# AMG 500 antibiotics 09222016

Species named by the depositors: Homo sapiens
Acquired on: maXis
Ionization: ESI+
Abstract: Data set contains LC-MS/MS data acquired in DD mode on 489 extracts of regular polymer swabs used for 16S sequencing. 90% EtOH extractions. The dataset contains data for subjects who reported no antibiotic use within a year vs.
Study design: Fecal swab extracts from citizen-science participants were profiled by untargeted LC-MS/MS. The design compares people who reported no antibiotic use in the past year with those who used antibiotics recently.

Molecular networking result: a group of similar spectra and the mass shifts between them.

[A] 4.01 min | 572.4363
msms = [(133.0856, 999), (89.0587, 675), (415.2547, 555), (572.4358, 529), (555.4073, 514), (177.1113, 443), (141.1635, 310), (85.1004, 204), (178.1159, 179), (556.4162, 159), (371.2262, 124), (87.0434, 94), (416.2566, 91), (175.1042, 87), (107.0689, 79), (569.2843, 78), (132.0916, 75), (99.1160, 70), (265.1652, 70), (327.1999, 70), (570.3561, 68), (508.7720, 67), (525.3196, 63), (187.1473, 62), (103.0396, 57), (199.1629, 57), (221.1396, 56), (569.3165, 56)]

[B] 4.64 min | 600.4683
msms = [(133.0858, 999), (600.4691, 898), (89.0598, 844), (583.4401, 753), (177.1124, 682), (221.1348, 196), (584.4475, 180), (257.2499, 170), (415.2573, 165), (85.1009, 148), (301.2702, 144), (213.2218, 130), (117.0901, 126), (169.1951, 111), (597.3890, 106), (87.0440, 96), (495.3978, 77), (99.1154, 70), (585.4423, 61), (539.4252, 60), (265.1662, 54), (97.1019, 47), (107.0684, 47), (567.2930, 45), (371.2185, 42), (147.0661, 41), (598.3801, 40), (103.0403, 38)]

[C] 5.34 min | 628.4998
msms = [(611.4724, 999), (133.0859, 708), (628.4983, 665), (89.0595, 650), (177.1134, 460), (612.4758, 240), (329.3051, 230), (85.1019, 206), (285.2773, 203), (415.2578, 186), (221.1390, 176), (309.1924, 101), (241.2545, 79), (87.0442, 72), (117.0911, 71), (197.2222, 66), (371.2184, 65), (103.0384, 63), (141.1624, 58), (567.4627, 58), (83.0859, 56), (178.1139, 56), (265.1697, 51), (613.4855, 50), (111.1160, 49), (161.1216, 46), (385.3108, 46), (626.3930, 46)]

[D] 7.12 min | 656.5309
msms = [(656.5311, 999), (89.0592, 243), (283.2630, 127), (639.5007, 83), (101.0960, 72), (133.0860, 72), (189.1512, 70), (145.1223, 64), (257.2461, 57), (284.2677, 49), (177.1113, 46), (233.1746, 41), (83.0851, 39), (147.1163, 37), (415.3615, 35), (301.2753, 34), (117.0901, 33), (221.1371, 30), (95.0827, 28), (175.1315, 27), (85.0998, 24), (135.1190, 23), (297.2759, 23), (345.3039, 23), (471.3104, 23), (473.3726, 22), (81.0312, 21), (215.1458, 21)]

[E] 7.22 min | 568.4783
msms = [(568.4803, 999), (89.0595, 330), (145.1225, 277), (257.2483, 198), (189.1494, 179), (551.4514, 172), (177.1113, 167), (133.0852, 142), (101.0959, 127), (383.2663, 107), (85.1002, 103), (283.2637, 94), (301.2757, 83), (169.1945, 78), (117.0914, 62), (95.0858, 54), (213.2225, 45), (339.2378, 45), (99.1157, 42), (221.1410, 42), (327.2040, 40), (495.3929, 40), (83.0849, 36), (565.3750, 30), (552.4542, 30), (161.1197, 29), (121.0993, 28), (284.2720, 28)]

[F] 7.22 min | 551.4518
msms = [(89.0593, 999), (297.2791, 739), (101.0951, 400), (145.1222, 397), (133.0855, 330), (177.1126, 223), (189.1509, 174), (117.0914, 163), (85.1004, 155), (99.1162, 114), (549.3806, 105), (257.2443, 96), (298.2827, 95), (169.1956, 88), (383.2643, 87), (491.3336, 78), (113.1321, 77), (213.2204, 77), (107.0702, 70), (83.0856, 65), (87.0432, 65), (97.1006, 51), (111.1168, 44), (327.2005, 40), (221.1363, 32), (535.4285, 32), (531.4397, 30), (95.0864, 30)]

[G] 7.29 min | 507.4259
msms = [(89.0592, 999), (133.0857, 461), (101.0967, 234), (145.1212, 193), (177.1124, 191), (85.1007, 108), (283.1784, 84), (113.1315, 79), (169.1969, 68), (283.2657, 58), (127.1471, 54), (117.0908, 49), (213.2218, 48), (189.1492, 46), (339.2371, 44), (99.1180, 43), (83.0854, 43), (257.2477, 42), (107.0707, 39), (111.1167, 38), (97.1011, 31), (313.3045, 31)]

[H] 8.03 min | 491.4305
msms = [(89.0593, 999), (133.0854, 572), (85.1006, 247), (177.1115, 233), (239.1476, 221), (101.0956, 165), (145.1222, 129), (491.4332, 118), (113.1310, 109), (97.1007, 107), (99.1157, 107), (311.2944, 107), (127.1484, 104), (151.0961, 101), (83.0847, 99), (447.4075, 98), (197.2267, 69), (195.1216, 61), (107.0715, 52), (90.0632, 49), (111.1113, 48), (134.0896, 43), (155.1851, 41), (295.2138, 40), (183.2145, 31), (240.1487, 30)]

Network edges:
C vs B: delta m/z 28.0315, +C2H4
B vs A: delta m/z 28.0319, +C2H4
B vs E: delta m/z 31.9899, +O2
D vs E: delta m/z 88.0526, +C4H8O2
E vs F: delta m/z 17.0265, +H3N
F vs G: delta m/z 44.0259, +C2H4O
G vs H: delta m/z 15.9954, +O

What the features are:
B: C30H62O10, [M+NH4]+: Polidocanol or an isomer (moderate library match). CCCCCCCCCCCCOCCOCCOCCOCCOCCOCCOCCOCCOCCO Branching and double-bond position are not determined by this spectrum. (Organic oxygen compounds / Organooxygen compounds)
C: Likely formula C32H66O10 ([M+NH4]+, ion C32H70NO10+). (p = 0.96)
A: Propagated from B (-C2H4): C28H58O10 as [M+NH4]+. Reads as C2H4 fewer (chain two carbons shorter).
E: The ion is C30H66NO8+. Likely class: Organooxygen compounds.
D: Fragment formulas: 283.2630 C18H35O2+, 257.2461 C16H33O2+, 145.1223 C8H17O2+, 101.0960 C6H13O+. The ion is C34H74NO10+. Likely class: Organooxygen compounds. (p = 0.92)
F: Likely formula C30H62O8 ([M+H]+, ion C30H63O8+). Likely class: Organooxygen compounds. May be an in-source fragment of E.
G: Fragment formulas: 145.1212 C8H17O2+, 101.0967 C6H13O+. Likely formula C28H58O7 ([M+H]+, ion C28H59O7+). (p = 0.94)
H: Likely formula C28H58O6 ([M+H]+, ion C28H59O6+). Likely class: Organooxygen compounds.
